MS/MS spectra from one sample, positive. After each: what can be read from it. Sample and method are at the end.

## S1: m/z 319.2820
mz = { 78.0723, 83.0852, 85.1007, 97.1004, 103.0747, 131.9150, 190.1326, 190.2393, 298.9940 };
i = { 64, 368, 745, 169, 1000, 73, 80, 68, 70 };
ion = ["", "C6H11+", "C6H13+", "C7H13+", "C5H11O2+", "", "", "", ""]
ID: Ion C18H39O4+, likely [M+H]+ of C18H38O4; structure open. (p = 0.95). RT 6.8 min. CE 27.
Structure candidates for C18H38O4 [M+H]+, most likely first: 1-[2-[2-(2-methoxyethoxy)ethoxy]ethoxy]undecane, CCCCCCCCCCCOCCOCCOCCOC 11%; none of these 89%

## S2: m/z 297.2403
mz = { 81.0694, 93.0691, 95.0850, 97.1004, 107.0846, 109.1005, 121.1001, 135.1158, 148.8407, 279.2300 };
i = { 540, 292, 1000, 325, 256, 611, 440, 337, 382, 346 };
ion = ["C6H9+", "C7H9+", "C7H11+", "C7H13+", "C8H11+", "C8H13+", "C9H13+", "C10H15+", "", "C18H31O2+ (H2O lost)"]
ID: The ion is C18H33O3+. This ion alone may not settle the call. (p = 0.91). RT 6.8 min. CE 27.

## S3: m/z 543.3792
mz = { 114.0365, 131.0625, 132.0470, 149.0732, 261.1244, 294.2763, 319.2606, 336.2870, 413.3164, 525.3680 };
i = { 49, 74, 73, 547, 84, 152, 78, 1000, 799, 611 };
ion = ["C5H8NS+", "C5H11N2S+", "C5H10NOS+", "C5H13N2OS+", "", "C19H36NO+", "C21H35O2+", "C21H38NO2+", "", "C29H53N2O4S+ (H2O lost)"]
ID: Ion C29H55N2O5S+, likely [M+H]+ of C29H54N2O5S; structure open. Likely class: Fatty Acyls. (p = 0.95). RT 6.9 min. CE 27.
Structure candidates for C29H54N2O5S [M+H]+, most likely first: CCCCCCCCC=CCCCCCCCC(=O)SCCNC(=O)CCNC(=O)C(O)C(C)(C)CO (in silico) 17%; none of these 83%

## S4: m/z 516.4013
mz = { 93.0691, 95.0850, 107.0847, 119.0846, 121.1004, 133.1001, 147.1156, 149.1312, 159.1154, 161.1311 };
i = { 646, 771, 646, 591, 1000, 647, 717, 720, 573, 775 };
ion = ["C7H9+", "C7H11+", "C8H11+", "C9H11+", "C9H13+", "C10H13+", "C11H15+", "C11H17+", "C12H15+", "C12H17+"]
ID: The ion is C32H54NO4+. (p = 0.99). RT 6.9 min. CE 27.

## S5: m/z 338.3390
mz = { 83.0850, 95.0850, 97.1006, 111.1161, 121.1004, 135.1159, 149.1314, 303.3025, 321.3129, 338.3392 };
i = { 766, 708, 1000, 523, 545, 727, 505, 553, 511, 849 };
ion = ["C6H11+", "C7H11+", "C7H13+", "C8H15+", "C9H13+", "C10H15+", "C11H17+", "C22H39+ (H2O + NH3 lost)", "C22H41O+ (NH3 lost)", "C22H44NO+ (precursor)"]
ID: The ion is C22H44NO+. May be an in-source fragment. (p = 1.00). RT 6.9 min. CE 27.

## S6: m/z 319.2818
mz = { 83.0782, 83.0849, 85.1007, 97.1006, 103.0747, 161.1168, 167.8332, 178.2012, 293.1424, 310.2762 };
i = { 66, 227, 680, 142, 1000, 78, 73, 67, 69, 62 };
ion = ["", "C6H11+", "C6H13+", "C7H13+", "C5H11O2+", "C8H17O3+", "", "", "", ""]
ID: Ion C18H39O4+, likely [M+H]+ of C18H38O4; structure open. (p = 0.94). RT 7.0 min. CE 27.
Structure candidates for C18H38O4 [M+H]+, most likely first: 1-[2-[2-(2-methoxyethoxy)ethoxy]ethoxy]undecane, CCCCCCCCCCCOCCOCCOCCOC 11%; none of these 89%

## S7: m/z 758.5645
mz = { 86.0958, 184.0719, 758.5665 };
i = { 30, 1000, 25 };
ion = ["", "C5H15NO4P+", "C42H81NO8P+ (precursor)"]
ID: [M+H]+ of PC 34:2, C42H80NO8P (rule-based lipid annotation). RT 7.0 min. CE 27.

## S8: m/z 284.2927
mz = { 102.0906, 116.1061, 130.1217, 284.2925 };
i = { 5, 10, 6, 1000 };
ion = ["C5H12NO+", "C6H14NO+", "C7H16NO+", "C18H38NO+ (precursor)"]
ID: Ion C18H38NO+, likely [M+H]+ of C18H37NO; structure open. (p = 0.96). RT 7.0 min. CE 27.
Structure candidates for C18H37NO [M+H]+, most likely first: N,N-dimethylhexadecanamide, CCCCCCCCCCCCCCCC(=O)N(C)C 12%; none of these 88%

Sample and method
Organism: Helicoverpa armigera
Instrument: Thermo Fusion Tribrid Orbitrap
Medium: artificial diet
Time: late response (48 h)
Method: positive mode
Material: whole larvae
Treatment: artificial diet (control)
This injection: sample source: Late
Title: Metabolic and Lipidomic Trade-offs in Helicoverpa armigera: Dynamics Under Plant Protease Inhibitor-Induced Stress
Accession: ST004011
